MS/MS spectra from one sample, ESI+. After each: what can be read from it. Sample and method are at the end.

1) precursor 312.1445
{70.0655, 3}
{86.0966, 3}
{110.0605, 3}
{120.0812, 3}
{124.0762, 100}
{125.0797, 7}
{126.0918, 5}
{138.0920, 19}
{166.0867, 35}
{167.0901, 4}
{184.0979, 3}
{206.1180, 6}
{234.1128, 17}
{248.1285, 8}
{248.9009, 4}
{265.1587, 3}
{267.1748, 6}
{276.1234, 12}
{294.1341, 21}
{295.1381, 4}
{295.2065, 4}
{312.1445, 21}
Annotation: C15H22NO6+; most likely C15H21NO6 as [M+H]+. No structure assigned. tR 159 s.
Chance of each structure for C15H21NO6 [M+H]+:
- 0.14 Domoic acid, CC(=CC=CC(C)C(=O)O)C1CNC(C(=O)O)C1CC(=O)O
- 0.86 other
Peak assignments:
- 312.1445: precursor
- 294.1341: C15H20NO5+ (H2O lost)
- 276.1234: C15H18NO4+ (2 H2O lost)
- 248.1285: C14H18NO3+ (CH2O2 + H2O lost)
- 234.1128: C13H16NO3+ (C2H6O3 lost)
- 206.1180: C12H16NO2+
- 166.0867: C9H12NO2+
- 138.0920: C8H12NO+
- 126.0918: C7H12NO+
- 124.0762: C7H10NO+

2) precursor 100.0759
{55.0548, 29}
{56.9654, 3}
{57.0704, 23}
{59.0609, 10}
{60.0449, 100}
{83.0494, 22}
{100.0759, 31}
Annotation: Ion formula C5H10NO+; adduct and structure open. tR 171 s.
Peak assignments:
- 100.0759: precursor
- 83.0494: C5H7O+ (NH3 lost)
- 60.0449: C2H6NO+ (C3H4 lost)
- 57.0704: C4H9+ (HNCO lost)
- 55.0548: C4H7+ (CH3NO lost)

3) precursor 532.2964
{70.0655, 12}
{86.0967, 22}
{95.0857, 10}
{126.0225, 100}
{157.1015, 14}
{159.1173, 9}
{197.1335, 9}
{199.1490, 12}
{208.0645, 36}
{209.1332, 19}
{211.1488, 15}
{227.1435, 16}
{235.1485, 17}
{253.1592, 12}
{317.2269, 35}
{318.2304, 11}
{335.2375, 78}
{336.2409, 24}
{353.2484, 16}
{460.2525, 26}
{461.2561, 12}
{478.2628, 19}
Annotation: C26H46NO8S+; most likely C26H45NO8S as [M+H]+. No structure assigned. Likely class: Steroids and steroid derivatives. tR 164 s.
Chance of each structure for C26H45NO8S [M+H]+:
- 0.04 CC(CCC(=O)NCCS(=O)(=O)O)C1CCC2(O)C3C(O)CC4CC(O)CC(O)C4(C)C3CCC12C
- 0.03 CC(CCC(=O)NCCS(=O)(=O)O)C1CCC2C3C(O)C(O)C4CC(O)CCC4(C)C3CC(O)C12C (in silico)
- 0.03 CC(CCC(=O)NCCS(=O)(=O)O)C1C(O)CC2C3C(O)C(O)C4CC(O)CCC4(C)C3CCC21C (in silico)
- 0.90 other
Peak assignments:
- 478.2628: C26H40NO5S+ (3 H2O lost)
- 460.2525: C26H38NO4S+ (H8O4 lost)
- 353.2484: C24H33O2+
- 335.2375: C24H31O+
- 317.2269: C24H29+
- 253.1592: C18H21O+
- 235.1485: C18H19+
- 227.1435: C16H19O+
- 211.1488: C16H19+
- 209.1332: C16H17+
- 208.0645: C7H14NO4S+
- 199.1490: C15H19+
- 197.1335: C15H17+
- 159.1173: C12H15+
- 157.1015: C12H13+
- 126.0225: C2H8NO3S+
- 95.0857: C7H11+
- 86.0967: C5H12N+
- 70.0655: C4H8N+

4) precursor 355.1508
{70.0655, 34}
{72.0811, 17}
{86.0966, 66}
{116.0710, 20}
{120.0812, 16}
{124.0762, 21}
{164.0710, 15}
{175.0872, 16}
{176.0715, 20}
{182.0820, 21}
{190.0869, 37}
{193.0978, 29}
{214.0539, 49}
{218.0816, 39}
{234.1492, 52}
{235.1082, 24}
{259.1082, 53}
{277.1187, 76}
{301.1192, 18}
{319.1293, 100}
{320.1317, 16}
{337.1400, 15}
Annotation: C16H23N2O7+; most likely C16H22N2O7 as [M+H]+. No structure assigned. tR 141 s.
Peak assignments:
- 337.1400: C16H21N2O6+ (H2O lost)
- 319.1293: C16H19N2O5+ (2 H2O lost)
- 301.1192: C16H17N2O4+ (3 H2O lost)
- 277.1187: C14H17N2O4+ (C2H6O3 lost)
- 259.1082: C14H15N2O3+ (C2H8O4 lost)
- 235.1082: C12H15N2O3+
- 234.1492: C14H20NO2+
- 218.0816: C12H12NO3+
- 193.0978: C10H13N2O2+
- 190.0869: C11H12NO2+
- 182.0820: C9H12NO3+
- 176.0715: C10H10NO2+
- 175.0872: C10H11N2O+
- 164.0710: C9H10NO2+
- 124.0762: C7H10NO+
- 120.0812: C8H10N+
- 116.0710: C5H10NO2+
- 86.0966: C5H12N+
- 72.0811: C4H10N+
- 70.0655: C4H8N+

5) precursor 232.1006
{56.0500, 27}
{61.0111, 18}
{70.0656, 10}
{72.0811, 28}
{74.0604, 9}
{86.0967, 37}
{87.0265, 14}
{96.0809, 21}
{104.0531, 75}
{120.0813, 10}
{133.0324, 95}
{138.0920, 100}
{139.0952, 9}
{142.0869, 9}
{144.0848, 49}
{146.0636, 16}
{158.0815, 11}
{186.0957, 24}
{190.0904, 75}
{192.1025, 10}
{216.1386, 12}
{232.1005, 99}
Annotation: Best ion formula, uncertain: C10H18NO3S+. Likely class: Carboxylic acids and derivatives. tR 174 s.
Chance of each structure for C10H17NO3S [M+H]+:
- 0.19 CSCCC(NC(C)=CC(C)=O)C(=O)O (in silico)
- 0.81 other
Peak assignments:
- 232.1005: precursor
- 190.0904: C8H16NO2S+ (C2H2O lost)
- 186.0957: C9H16NOS+ (CH2O2 lost)
- 158.0815: C7H12NO3+ (C3H6S lost)
- 146.0636: C6H12NOS+ (C4H6O2 lost)
- 144.0848: C7H14NS+ (C3H4O3 lost)
- 142.0869: C7H12NO2+ (C3H6OS lost)
- 138.0920: C8H12NO+ (C2H6O2S lost)
- 133.0324: C5H9O2S+ (C5H9NO lost)
- 120.0813: C8H10N+
- 104.0531: C4H10NS+
- 96.0809: C6H10N+
- 87.0265: C4H7S+
- 86.0967: C5H12N+
- 74.0604: C3H8NO+
- 72.0811: C4H10N+
- 70.0656: C4H8N+
- 61.0111: C2H5S+
- 56.0500: C3H6N+

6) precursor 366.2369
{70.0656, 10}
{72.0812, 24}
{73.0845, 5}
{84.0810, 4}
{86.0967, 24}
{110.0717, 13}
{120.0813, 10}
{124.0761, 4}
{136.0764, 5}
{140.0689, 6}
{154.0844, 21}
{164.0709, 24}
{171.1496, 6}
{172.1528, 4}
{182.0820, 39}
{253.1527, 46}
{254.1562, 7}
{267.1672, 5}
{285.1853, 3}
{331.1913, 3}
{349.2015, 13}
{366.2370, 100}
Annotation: C17H33N3NaO4+; most likely C17H33N3O4 as [M+Na]+. No structure assigned. tR 138 s.
Peak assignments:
- 366.2370: precursor
- 253.1527: C11H22N2NaO3+
- 182.0820: C9H12NO3+
- 171.1496: C9H19N2O+
- 164.0709: C9H10NO2+
- 154.0844: C6H13NNaO2+
- 140.0689: C5H11NNaO2+
- 136.0764: C8H10NO+
- 124.0761: C7H10NO+
- 120.0813: C8H10N+
- 110.0717: C5H8N3+
- 86.0967: C5H12N+
- 84.0810: C5H10N+
- 72.0812: C4H10N+
- 70.0656: C4H8N+

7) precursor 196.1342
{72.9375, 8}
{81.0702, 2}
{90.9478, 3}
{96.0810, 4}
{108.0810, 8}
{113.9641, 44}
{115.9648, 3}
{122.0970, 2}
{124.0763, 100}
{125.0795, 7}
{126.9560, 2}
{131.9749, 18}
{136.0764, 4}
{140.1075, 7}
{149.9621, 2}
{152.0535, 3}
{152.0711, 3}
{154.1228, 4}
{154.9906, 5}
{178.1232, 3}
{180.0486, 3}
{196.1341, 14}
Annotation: Ion formula C11H18NO2+; adduct and structure open. tR 163 s.
Peak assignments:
- 196.1341: precursor
- 140.1075: C8H14NO+ (C3H4O lost)
- 136.0764: C8H10NO+ (C3H8O lost)
- 124.0763: C7H10NO+ (C4H8O lost)
- 108.0810: C7H10N+ (C4H8O2 lost)
- 96.0810: C6H10N+

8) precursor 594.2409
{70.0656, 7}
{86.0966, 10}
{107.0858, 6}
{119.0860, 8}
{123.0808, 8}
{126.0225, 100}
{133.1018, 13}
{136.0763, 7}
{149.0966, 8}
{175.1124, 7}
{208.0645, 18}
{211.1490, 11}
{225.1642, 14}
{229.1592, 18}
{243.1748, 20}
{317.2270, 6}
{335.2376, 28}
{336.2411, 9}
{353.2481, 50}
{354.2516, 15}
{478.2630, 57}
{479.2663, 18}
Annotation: C26H44NO10S2+; most likely C26H43NO10S2 as [M+H]+. No structure assigned. tR 170 s.
Chance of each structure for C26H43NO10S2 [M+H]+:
- 0.08 CC(CCC(=O)NCCS(=O)(=O)O)C1CCC2C3C(OS(=O)(=O)O)CC4CC(=O)CCC4(C)C3CC(O)C12C (in silico)
- 0.07 CC(CCC(=O)NCCS(=O)(=O)O)C1CCC2C3C(O)C=C4CC(OS(=O)(=O)O)CCC4(C)C3CC(O)C12C
- 0.06 CC(CCC(=O)NCCS(=O)(=O)O)C1CCC2C3C(O)CC4CC(=O)CCC4(C)C3CC(OS(=O)(=O)O)C12C (in silico)
- 0.79 other
Peak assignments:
- 353.2481: C24H33O2+
- 335.2376: C24H31O+
- 317.2270: C24H29+
- 243.1748: C17H23O+
- 229.1592: C16H21O+
- 225.1642: C17H21+
- 211.1490: C16H19+
- 208.0645: C7H14NO4S+
- 175.1124: C12H15O+
- 149.0966: C10H13O+
- 136.0763: C8H10NO+
- 133.1018: C10H13+
- 126.0225: C2H8NO3S+
- 123.0808: C8H11O+
- 119.0860: C9H11+
- 107.0858: C8H11+
- 86.0966: C5H12N+
- 70.0656: C4H8N+

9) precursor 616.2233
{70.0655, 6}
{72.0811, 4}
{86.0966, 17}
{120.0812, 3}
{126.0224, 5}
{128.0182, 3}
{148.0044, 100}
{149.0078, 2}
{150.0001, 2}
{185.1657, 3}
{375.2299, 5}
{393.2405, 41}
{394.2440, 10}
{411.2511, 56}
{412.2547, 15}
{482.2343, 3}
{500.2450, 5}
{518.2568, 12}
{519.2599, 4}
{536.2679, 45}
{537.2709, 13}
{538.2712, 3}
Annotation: C26H43NNaO10S2+; most likely C26H43NO10S2 as [M+Na]+. No structure assigned. tR 173 s.
Chance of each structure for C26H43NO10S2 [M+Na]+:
- 0.07 CC(CCC(=O)NCCS(=O)(=O)O)C1CCC2C3C(=O)CC4CC(OS(=O)(=O)O)CCC4(C)C3CC(O)C12C (in silico)
- 0.04 CC(CCC(=O)NCCS(=O)(=O)O)C1CCC2C3C(OS(=O)(=O)O)CC4CC(=O)CCC4(C)C3CC(O)C12C (in silico)
- 0.89 other
Peak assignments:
- 536.2679: C26H43NNaO7S+ (SO3 lost)
- 518.2568: C26H41NNaO6S+ (H2O4S lost)
- 411.2511: C24H36NaO4+
- 148.0044: C2H7NNaO3S+
- 126.0224: C2H8NO3S+
- 86.0966: C5H12N+
- 72.0811: C4H10N+
- 70.0655: C4H8N+

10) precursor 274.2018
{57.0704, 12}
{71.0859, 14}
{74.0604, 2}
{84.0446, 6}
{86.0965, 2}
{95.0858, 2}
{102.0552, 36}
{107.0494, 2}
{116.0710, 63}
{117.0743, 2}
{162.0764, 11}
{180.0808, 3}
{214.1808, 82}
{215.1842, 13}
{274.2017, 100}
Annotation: Level 3: related to the [M+H]+ ion of a known compound, CCCCCCCCNC(CC(=O)O)C(=O)O, with +C2H4 (+28.0313 Da). (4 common, 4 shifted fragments) Formula C14H27NO4, [M+H]+. The scaffold is a hypothesis. tR 161 s.
Peak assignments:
- 274.2017: precursor
- 214.1808: C12H24NO2+ (C2H4O2 lost)
- 162.0764: C6H12NO4+
- 116.0710: C5H10NO2+
- 102.0552: C4H8NO2+
- 84.0446: C4H6NO+
- 71.0859: C5H11+
- 57.0704: C4H9+

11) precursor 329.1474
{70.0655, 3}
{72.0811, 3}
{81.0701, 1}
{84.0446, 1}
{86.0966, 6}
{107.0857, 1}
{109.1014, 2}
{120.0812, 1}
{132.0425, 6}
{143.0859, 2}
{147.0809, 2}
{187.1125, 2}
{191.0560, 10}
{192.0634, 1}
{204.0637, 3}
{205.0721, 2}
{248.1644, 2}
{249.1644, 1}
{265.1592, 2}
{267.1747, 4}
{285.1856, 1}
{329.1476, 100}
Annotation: Ion formula C16H22N2NaO4+; adduct and structure open. This ion alone may not settle the call. tR 148 s.
Peak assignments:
- 329.1476: precursor
- 248.1644: C15H22NO2+ (CNNaO2 lost)
- 205.0721: C9H12NNaO3+•
- 204.0637: C9H11NNaO3+
- 192.0634: C8H11NNaO3+
- 191.0560: C8H10NNaO3+•
- 187.1125: C13H15O+
- 147.0809: C10H11O+
- 143.0859: C11H11+
- 132.0425: C6H7NNaO+
- 120.0812: C8H10N+
- 109.1014: C8H13+
- 107.0857: C8H11+
- 86.0966: C5H12N+
- 84.0446: C4H6NO+
- 81.0701: C6H9+
- 72.0811: C4H10N+
- 70.0655: C4H8N+

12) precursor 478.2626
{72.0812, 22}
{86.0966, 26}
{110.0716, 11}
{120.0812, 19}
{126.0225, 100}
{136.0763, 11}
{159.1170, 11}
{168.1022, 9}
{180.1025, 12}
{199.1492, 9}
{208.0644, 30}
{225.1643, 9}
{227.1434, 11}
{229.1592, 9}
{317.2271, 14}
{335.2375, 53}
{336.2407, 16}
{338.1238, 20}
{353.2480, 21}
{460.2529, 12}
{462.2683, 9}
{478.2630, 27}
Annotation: Ion formula C26H40NO5S+; adduct and structure open. Likely class: Steroids and steroid derivatives. May be an in-source fragment of scan 8. tR 173 s.
Peak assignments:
- 478.2630: precursor
- 460.2529: C26H38NO4S+ (H2O lost)
- 353.2480: C24H33O2+
- 335.2375: C24H31O+
- 317.2271: C24H29+
- 229.1592: C16H21O+
- 227.1434: C16H19O+
- 225.1643: C17H21+
- 208.0644: C7H14NO4S+
- 199.1492: C15H19+
- 180.1025: C10H14NO2+
- 168.1022: C9H14NO2+
- 159.1170: C12H15+
- 136.0763: C8H10NO+
- 126.0225: C2H8NO3S+
- 120.0812: C8H10N+
- 86.0966: C5H12N+
- 72.0812: C4H10N+

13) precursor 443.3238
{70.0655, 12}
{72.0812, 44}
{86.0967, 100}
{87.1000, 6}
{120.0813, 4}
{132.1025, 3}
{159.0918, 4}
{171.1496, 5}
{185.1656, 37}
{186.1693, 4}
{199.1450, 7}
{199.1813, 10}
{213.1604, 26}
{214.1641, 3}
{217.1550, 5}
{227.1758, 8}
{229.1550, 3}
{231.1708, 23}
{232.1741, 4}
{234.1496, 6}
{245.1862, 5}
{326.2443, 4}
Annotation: C22H43N4O5+; most likely C22H42N4O5 as [M+H]+. No structure assigned. Likely class: Polypeptides. tR 156 s.
Peak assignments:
- 245.1862: C12H25N2O3+
- 234.1496: C14H20NO2+
- 231.1708: C11H23N2O3+
- 227.1758: C12H23N2O2+
- 217.1550: C10H21N2O3+
- 213.1604: C11H21N2O2+
- 199.1813: C11H23N2O+
- 199.1450: C10H19N2O2+
- 185.1656: C10H21N2O+
- 171.1496: C9H19N2O+
- 159.0918: C10H11N2+
- 86.0967: C5H12N+
- 72.0812: C4H10N+
- 70.0655: C4H8N+

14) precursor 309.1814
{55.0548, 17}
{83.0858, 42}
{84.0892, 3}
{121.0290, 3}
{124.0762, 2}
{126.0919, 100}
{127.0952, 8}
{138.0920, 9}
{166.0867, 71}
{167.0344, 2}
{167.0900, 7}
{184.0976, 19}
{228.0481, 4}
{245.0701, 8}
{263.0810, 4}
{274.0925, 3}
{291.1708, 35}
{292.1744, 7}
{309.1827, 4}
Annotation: Level 4: C16H24N2O4 | [M+H]+. tR 162 s.
Peak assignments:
- 309.1827: precursor
- 291.1708: C16H23N2O3+ (H2O lost)
- 184.0976: C9H14NO3+
- 166.0867: C9H12NO2+
- 138.0920: C8H12NO+
- 126.0919: C7H12NO+
- 83.0858: C6H11+
- 55.0548: C4H7+

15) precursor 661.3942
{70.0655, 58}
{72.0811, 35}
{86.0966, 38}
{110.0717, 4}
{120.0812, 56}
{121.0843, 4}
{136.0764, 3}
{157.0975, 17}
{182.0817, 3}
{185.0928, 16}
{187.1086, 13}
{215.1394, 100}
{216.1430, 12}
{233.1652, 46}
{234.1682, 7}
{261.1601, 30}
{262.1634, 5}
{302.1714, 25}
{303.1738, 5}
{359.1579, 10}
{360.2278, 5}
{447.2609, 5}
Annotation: C33H53N6O8+; most likely C33H52N6O8 as [M+H]+. No structure assigned. Likely class: Polypeptides. tR 166 s.
Chance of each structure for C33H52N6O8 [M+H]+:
- 0.14 CC(C)CC(NC(=O)C(N)Cc1ccccc1)C(=O)NC(C(=O)NC(CO)C(=O)N1CCCC1C(=O)NC(C(=O)O)C(C)C)C(C)C (in silico)
- 0.86 other
Peak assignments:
- 447.2609: C23H35N4O5+
- 359.1579: C14H23N4O7+
- 302.1714: C13H24N3O5+
- 261.1601: C15H21N2O2+
- 233.1652: C14H21N2O+
- 215.1394: C10H19N2O3+
- 187.1086: C8H15N2O3+
- 185.0928: C8H13N2O3+
- 157.0975: C7H13N2O2+
- 120.0812: C8H10N+
- 86.0966: C5H12N+
- 72.0811: C4H10N+
- 70.0655: C4H8N+

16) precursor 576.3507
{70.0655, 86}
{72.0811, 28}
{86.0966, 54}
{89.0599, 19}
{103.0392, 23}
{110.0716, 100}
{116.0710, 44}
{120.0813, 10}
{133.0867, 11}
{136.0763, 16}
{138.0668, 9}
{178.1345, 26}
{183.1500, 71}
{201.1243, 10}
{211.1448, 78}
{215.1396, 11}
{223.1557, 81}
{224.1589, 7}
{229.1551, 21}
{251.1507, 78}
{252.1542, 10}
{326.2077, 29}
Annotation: C28H46N7O6+; most likely C28H45N7O6 as [M+H]+. No structure assigned. Likely class: Polypeptides. tR 144 s.
Chance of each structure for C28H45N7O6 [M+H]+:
- 0.30 CC(C)CC(NC(=O)C1CCCN1C(=O)C(CC(C)C)NC(=O)C(N)Cc1cnc[nH]1)C(=O)N1CCCC1C(=O)O
- 0.04 CC(C)CC(N)C(=O)NC(Cc1cnc[nH]1)C(=O)N1CCCC1C(=O)NC(CC(C)C)C(=O)N1CCCC1C(=O)O (in silico)
- 0.66 other
Peak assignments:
- 326.2077: C16H28N3O4+
- 251.1507: C12H19N4O2+
- 229.1551: C11H21N2O3+
- 223.1557: C11H19N4O+
- 215.1396: C10H19N2O3+
- 211.1448: C11H19N2O2+
- 201.1243: C9H17N2O3+
- 183.1500: C10H19N2O+
- 178.1345: C10H16N3+
- 138.0668: C6H8N3O+
- 136.0763: C8H10NO+
- 120.0813: C8H10N+
- 116.0710: C5H10NO2+
- 110.0716: C5H8N3+
- 103.0392: C4H7O3+
- 86.0966: C5H12N+
- 72.0811: C4H10N+
- 70.0655: C4H8N+

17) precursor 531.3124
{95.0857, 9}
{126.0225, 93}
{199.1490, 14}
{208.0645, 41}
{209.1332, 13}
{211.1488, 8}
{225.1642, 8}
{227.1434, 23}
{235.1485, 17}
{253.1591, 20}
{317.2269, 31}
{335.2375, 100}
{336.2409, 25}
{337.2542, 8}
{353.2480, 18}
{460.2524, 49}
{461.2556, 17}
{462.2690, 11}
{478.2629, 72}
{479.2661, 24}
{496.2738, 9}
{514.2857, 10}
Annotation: C26H47N2O7S+; most likely C26H43NO7S as [M+NH4]+. No structure assigned. tR 173 s.
Chance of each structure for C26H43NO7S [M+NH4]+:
- 0.44 7-oxo-taurodeoxycholate, CC(CCC(=O)NCCS(=O)(=O)O)C1CCC2C3C(=O)CC4CC(O)CCC4(C)C3CC(O)C12C
- 0.56 other
Peak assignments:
- 514.2857: C26H44NO7S+ (NH3 lost)
- 496.2738: C26H42NO6S+ (H2O + NH3 lost)
- 478.2629: C26H40NO5S+ (2 H2O + NH3 lost)
- 460.2524: C26H38NO4S+ (H9NO3 lost)
- 337.2542: C24H33O+
- 227.1434: C16H19O+
- 225.1642: C17H21+
- 211.1488: C16H19+
- 208.0645: C7H14NO4S+
- 199.1490: C15H19+
- 126.0225: C2H8NO3S+
- 95.0857: C7H11+

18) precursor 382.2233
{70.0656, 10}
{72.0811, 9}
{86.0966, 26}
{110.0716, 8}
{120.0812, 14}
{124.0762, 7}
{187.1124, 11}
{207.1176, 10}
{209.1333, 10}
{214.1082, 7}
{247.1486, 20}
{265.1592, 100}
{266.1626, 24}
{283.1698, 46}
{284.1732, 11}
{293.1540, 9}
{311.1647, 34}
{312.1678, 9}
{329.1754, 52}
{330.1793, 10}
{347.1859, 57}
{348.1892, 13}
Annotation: Ion formula C20H32NO6+; adduct and structure open. tR 142 s.
Peak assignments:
- 347.1859: C20H27O5+ (H2O + NH3 lost)
- 329.1754: C20H25O4+ (2 H2O + NH3 lost)
- 311.1647: C20H23O3+ (H9NO3 lost)
- 293.1540: C20H21O2+ (H11NO4 lost)
- 283.1698: C19H23O2+ (CH9NO4 lost)
- 265.1592: C19H21O+
- 247.1486: C19H19+
- 214.1082: C10H16NO4+
- 209.1333: C16H17+
- 207.1176: C16H15+
- 187.1124: C13H15O+

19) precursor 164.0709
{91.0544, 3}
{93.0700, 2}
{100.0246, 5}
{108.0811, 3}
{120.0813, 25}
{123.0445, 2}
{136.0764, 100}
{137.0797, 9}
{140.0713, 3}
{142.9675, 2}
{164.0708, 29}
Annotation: Ion formula C9H10NO2+; adduct and structure open. tR 139 s.
Peak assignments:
- 164.0708: precursor
- 136.0764: C8H10NO+ (CO lost)
- 120.0813: C8H10N+ (CO2 lost)

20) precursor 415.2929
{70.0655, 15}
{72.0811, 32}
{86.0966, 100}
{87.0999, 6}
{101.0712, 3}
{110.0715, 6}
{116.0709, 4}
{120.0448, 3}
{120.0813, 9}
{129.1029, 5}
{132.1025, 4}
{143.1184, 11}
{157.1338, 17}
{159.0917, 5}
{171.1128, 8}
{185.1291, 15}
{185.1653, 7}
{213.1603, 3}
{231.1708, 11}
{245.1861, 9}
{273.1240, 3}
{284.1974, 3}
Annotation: C20H39N4O5+; most likely C20H38N4O5 as [M+H]+. No structure assigned. Likely class: Polypeptides. tR 147 s.
Chance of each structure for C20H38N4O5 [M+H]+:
- 0.07 CCC(C)C(NC(=O)C(NC(=O)C(NC(=O)C(C)N)C(C)CC)C(C)C)C(=O)O (in silico)
- 0.03 CCC(C)C(NC(=O)C(C)N)C(=O)NC(C(=O)NC(CC(C)C)C(=O)O)C(C)C (in silico)
- 0.90 other
Peak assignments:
- 245.1861: C12H25N2O3+
- 231.1708: C11H23N2O3+
- 185.1653: C10H21N2O+
- 185.1291: C9H17N2O2+
- 171.1128: C8H15N2O2+
- 159.0917: C10H11N2+
- 157.1338: C8H17N2O+
- 143.1184: C7H15N2O+
- 132.1025: C6H14NO2+
- 129.1029: C6H13N2O+
- 120.0813: C8H10N+
- 116.0709: C5H10NO2+
- 110.0715: C5H8N3+
- 86.0966: C5H12N+
- 72.0811: C4H10N+
- 70.0655: C4H8N+

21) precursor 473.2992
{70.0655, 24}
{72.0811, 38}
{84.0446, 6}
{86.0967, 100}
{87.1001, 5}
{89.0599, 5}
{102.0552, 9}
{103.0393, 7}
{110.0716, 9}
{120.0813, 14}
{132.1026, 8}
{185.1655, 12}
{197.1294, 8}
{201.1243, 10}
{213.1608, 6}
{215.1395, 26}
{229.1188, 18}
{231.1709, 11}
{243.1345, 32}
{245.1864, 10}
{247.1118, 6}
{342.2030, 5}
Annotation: C22H41N4O7+; most likely C22H40N4O7 as [M+H]+. No structure assigned. tR 151 s.
Peak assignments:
- 342.2030: C16H28N3O5+
- 247.1118: C18H15O+
- 245.1864: C12H25N2O3+
- 243.1345: C11H19N2O4+
- 231.1709: C11H23N2O3+
- 229.1188: C10H17N2O4+
- 215.1395: C10H19N2O3+
- 213.1608: C11H21N2O2+
- 201.1243: C9H17N2O3+
- 197.1294: C10H17N2O2+
- 185.1655: C10H21N2O+
- 132.1026: C6H14NO2+
- 120.0813: C8H10N+
- 110.0716: C5H8N3+
- 103.0393: C4H7O3+
- 102.0552: C4H8NO2+
- 89.0599: C4H9O2+
- 86.0967: C5H12N+
- 84.0446: C4H6NO+
- 72.0811: C4H10N+
- 70.0655: C4H8N+

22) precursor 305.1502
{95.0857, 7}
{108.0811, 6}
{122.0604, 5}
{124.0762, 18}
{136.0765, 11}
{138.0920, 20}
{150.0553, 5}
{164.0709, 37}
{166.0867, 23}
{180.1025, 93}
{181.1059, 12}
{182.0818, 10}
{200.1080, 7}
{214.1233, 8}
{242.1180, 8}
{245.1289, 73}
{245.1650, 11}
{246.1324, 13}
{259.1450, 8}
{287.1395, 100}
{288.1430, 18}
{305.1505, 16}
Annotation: Ion formula C16H21N2O4+; adduct and structure open. tR 168 s.
Peak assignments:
- 305.1505: precursor
- 287.1395: C16H19N2O3+ (H2O lost)
- 259.1450: C15H19N2O2+ (CH2O2 lost)
- 245.1289: C14H17N2O2+ (C2H4O2 lost)
- 242.1180: C15H16NO2+ (CH5NO2 lost)
- 214.1233: C14H16NO+ (C2H5NO3 lost)
- 200.1080: C13H14NO+
- 182.0818: C9H12NO3+
- 180.1025: C10H14NO2+
- 166.0867: C9H12NO2+
- 164.0709: C9H10NO2+
- 150.0553: C8H8NO2+
- 138.0920: C8H12NO+
- 136.0765: C8H10NO+
- 124.0762: C7H10NO+
- 122.0604: C7H8NO+
- 108.0811: C7H10N+
- 95.0857: C7H11+

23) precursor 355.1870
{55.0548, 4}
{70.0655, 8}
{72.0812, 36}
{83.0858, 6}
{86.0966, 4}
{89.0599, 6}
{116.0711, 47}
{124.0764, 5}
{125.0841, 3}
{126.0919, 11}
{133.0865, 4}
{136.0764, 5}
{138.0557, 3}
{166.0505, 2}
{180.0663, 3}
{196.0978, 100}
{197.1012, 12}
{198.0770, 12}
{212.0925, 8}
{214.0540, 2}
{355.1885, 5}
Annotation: Precursor ion composition C17H27N2O6+; no structure assigned. tR 153 s.
Peak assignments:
- 355.1885: precursor
- 212.0925: C10H14NO4+
- 198.0770: C9H12NO4+
- 196.0978: C10H14NO3+
- 136.0764: C8H10NO+
- 126.0919: C7H12NO+
- 124.0764: C7H10NO+
- 116.0711: C5H10NO2+
- 89.0599: C4H9O2+
- 86.0966: C5H12N+
- 83.0858: C6H11+
- 72.0812: C4H10N+
- 70.0655: C4H8N+

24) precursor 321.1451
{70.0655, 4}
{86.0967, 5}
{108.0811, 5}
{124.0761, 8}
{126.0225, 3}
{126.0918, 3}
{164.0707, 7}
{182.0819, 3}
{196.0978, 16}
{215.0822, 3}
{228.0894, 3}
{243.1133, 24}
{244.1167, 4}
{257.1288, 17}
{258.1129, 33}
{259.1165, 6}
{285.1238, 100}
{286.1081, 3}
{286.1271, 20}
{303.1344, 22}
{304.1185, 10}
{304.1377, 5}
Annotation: C16H21N2O5+; most likely C16H20N2O5 as [M+H]+. No structure assigned. tR 160 s.
Peak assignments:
- 304.1185: C16H18NO5+ (NH3 lost)
- 303.1344: C16H19N2O4+ (H2O lost)
- 285.1238: C16H17N2O3+ (2 H2O lost)
- 258.1129: C15H16NO3+ (CH5NO2 lost)
- 257.1288: C15H17N2O2+ (CH2O2 + H2O lost)
- 243.1133: C14H15N2O2+ (C2H6O3 lost)
- 196.0978: C10H14NO3+
- 164.0707: C9H10NO2+
- 124.0761: C7H10NO+
- 108.0811: C7H10N+
- 86.0967: C5H12N+

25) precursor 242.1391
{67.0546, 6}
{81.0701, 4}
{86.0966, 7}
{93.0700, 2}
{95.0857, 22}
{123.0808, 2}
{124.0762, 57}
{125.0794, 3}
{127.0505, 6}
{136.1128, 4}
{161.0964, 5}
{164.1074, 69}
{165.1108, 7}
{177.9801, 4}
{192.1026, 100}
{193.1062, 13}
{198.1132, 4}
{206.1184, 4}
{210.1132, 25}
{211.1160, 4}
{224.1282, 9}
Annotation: C12H20NO4+; most likely C12H19NO4 as [M+H]+. No structure assigned. tR 148 s.
Peak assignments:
- 224.1282: C12H18NO3+ (H2O lost)
- 210.1132: C11H16NO3+ (CH4O lost)
- 206.1184: C12H16NO2+ (2 H2O lost)
- 192.1026: C11H14NO2+ (CH6O2 lost)
- 164.1074: C10H14NO+ (C2H6O3 lost)
- 161.0964: C11H13O+ (CH7NO3 lost)
- 124.0762: C7H10NO+
- 95.0857: C7H11+
- 86.0966: C5H12N+
- 67.0546: C5H7+

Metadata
Sample origin: Mus musculus
Instrument: Q-Exactive
Study design: Fecal metabolomes of atherosclerosis-prone knockout mice on a high-fat diet were followed over time. Mice were exposed to intermittent hypoxia and hypercapnia (a model of sleep apnea) or room air to find gut metabolites predicting exposure.
Material: feces
Study: assorted dataset
